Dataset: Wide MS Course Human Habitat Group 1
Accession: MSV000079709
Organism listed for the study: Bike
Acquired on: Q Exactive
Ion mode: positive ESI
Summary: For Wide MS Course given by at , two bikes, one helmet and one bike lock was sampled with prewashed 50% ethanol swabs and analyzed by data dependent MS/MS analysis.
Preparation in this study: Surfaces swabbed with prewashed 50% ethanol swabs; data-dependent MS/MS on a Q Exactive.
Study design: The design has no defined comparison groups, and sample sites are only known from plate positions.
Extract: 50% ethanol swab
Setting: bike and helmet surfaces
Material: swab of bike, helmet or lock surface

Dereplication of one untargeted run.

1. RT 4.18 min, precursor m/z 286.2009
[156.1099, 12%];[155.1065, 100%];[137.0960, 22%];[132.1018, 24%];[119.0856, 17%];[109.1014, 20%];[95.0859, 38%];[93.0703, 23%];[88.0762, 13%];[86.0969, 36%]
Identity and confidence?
The ion is C15H28NO4+.
Peak assignments: 86.0969: C5H12N+; 88.0762: C4H10NO+ loss of C11H18O3; 93.0703: C7H9+ loss of C8H19NO4; 95.0859: C7H11+ loss of C8H17NO4; 109.1014: C8H13+ loss of C7H15NO4; 119.0856: C9H11+ loss of C6H17NO4; 132.1018: C6H14NO2+ loss of C9H14O2; 137.0960: C9H13O+ loss of C6H15NO3; 155.1065: C9H15O2+ loss of C6H13NO2

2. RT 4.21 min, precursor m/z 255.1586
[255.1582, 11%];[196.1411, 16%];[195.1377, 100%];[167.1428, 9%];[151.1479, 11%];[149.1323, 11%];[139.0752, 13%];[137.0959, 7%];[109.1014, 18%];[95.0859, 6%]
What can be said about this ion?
The ion is C14H23O4+.
Peak assignments: 95.0859: C7H11+ loss of C7H12O4; 109.1014: C8H13+ loss of C6H10O4; 137.0959: C9H13O+ loss of C5H10O3; 139.0752: C8H11O2+ loss of C6H12O2; 149.1323: C11H17+ loss of C3H6O4; 151.1479: C11H19+ loss of C3H4O4; 167.1428: C11H19O+ loss of C3H4O3; 195.1377: C12H19O2+ loss of C2H4O2; 255.1582: C14H23O4+ precursor

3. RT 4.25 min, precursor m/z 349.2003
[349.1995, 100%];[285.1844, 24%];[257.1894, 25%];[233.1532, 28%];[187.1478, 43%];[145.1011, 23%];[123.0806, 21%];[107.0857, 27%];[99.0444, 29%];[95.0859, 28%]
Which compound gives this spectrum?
The ion is C20H29O5+.
Peak assignments: 95.0859: C7H11+; 99.0444: C5H7O2+; 107.0857: C8H11+; 145.1011: C11H13+; 187.1478: C14H19+ loss of C6H10O5; 233.1532: C15H21O2+ loss of C5H8O3; 257.1894: C18H25O+ loss of C2H4O4; 285.1844: C19H25O2+ loss of CH2O2 + H2O; 349.1995: C20H29O5+ precursor

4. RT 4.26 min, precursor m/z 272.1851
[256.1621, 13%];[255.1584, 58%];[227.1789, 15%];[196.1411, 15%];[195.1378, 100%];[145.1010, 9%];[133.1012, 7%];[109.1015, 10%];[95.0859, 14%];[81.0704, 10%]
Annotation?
The ion is C14H26NO4+.
Peak assignments: 81.0704: C6H9+ loss of C8H17NO4; 95.0859: C7H11+ loss of C7H15NO4; 109.1015: C8H13+ loss of C6H13NO4; 133.1012: C10H13+ loss of C4H13NO4; 145.1010: C11H13+ loss of C3H13NO4; 195.1378: C12H19O2+ loss of C2H7NO2; 255.1584: C14H23O4+ loss of NH3

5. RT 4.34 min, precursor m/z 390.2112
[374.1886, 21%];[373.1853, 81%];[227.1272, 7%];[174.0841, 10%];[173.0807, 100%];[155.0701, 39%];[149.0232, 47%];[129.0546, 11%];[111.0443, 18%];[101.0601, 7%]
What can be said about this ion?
C18H32NO8+; most likely C18H28O8 as [M+NH4]+. No structure assigned.
Peak assignments: 101.0601: C5H9O2+; 111.0443: C6H7O2+; 129.0546: C6H9O3+; 149.0232: C8H5O3+; 155.0701: C8H11O3+; 173.0807: C8H13O4+; 227.1272: C12H19O4+ loss of C6H13NO4; 373.1853: C18H29O8+ loss of NH3

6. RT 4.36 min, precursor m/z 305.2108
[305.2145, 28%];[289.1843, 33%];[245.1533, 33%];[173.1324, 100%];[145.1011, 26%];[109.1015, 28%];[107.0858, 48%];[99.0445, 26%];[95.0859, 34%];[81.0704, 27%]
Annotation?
The ion is C19H29O3+.
Peak assignments: 81.0704: C6H9+; 95.0859: C7H11+; 99.0445: C5H7O2+; 107.0858: C8H11+ loss of C11H18O3; 109.1015: C8H13+ loss of C11H16O3; 145.1011: C11H13+ loss of C8H16O3; 173.1324: C13H17+ loss of C6H12O3; 245.1533: C16H21O2+ loss of C3H8O; 305.2145: C19H29O3+ precursor

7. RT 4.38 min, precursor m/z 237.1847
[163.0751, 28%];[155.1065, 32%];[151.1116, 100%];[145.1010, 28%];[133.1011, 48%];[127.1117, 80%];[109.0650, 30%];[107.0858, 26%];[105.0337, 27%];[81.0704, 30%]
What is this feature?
The ion is C15H25O2+.
Peak assignments: 81.0704: C6H9+ loss of C9H16O2; 105.0337: C7H5O+ loss of C8H20O; 107.0858: C8H11+ loss of C7H14O2; 109.0650: C7H9O+ loss of C8H16O; 127.1117: C8H15O+ loss of C7H10O; 133.1011: C10H13+ loss of C5H12O2; 151.1116: C10H15O+ loss of C5H10O; 155.1065: C9H15O2+ loss of C6H10

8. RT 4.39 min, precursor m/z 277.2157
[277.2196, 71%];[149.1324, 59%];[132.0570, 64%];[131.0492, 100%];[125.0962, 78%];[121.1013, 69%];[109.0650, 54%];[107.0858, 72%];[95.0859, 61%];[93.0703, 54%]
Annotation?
The ion is C18H29O2+. Class: Prenol lipids.
Peak assignments: 93.0703: C7H9+ loss of C11H20O2; 95.0859: C7H11+ loss of C11H18O2; 107.0858: C8H11+ loss of C10H18O2; 109.0650: C7H9O+ loss of C11H20O; 121.1013: C9H13+ loss of C9H16O2; 131.0492: C9H7O+ loss of C9H22O; 132.0570: C9H8O+•; 149.1324: C11H17+ loss of C7H12O2; 277.2196: C18H29O2+ precursor

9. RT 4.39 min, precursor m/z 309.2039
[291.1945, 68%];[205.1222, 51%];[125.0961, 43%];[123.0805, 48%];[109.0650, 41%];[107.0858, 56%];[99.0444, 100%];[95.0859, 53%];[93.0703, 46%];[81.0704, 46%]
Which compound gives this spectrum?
The ion is C18H29O4+.
Peak assignments: 81.0704: C6H9+; 93.0703: C7H9+; 95.0859: C7H11+; 99.0444: C5H7O2+; 107.0858: C8H11+; 109.0650: C7H9O+; 205.1222: C13H17O2+ loss of C5H12O2; 291.1945: C18H27O3+ loss of H2O

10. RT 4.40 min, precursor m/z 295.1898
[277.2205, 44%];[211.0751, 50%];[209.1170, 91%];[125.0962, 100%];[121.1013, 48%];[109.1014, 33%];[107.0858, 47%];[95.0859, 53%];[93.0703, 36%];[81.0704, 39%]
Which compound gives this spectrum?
C17H27O4+; most likely C17H26O4 as [M+H]+. No structure assigned.
Peak assignments: 81.0704: C6H9+; 93.0703: C7H9+; 95.0859: C7H11+; 107.0858: C8H11+ loss of C9H16O4; 109.1014: C8H13+ loss of C9H14O4; 121.1013: C9H13+ loss of C8H14O4; 209.1170: C12H17O3+ loss of C5H10O

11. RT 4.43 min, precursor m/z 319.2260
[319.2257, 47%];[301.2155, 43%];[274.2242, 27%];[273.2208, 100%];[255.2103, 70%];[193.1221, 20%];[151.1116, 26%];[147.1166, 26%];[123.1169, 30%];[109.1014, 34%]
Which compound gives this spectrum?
The ion is C20H31O3+.
Peak assignments: 109.1014: C8H13+; 123.1169: C9H15+ loss of C11H16O3; 147.1166: C11H15+ loss of C9H16O3; 151.1116: C10H15O+ loss of C10H16O2; 193.1221: C12H17O2+ loss of C8H14O; 255.2103: C19H27+ loss of CH2O2 + H2O; 273.2208: C19H29O+ loss of CH2O2; 301.2155: C20H29O2+ loss of H2O; 319.2257: C20H31O3+ precursor

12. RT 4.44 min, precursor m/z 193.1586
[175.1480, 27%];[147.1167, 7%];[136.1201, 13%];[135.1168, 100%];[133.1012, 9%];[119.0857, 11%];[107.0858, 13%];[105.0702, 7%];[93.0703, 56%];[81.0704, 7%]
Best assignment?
The ion is C13H21O+.
Peak assignments: 81.0704: C6H9+ loss of C7H12O; 93.0703: C7H9+ loss of C6H12O; 105.0702: C8H9+ loss of C5H12O; 107.0858: C8H11+ loss of C5H10O; 119.0857: C9H11+ loss of C4H10O; 133.1012: C10H13+ loss of C3H8O; 135.1168: C10H15+ loss of C3H6O; 147.1167: C11H15+ loss of C2H6O; 175.1480: C13H19+ loss of H2O
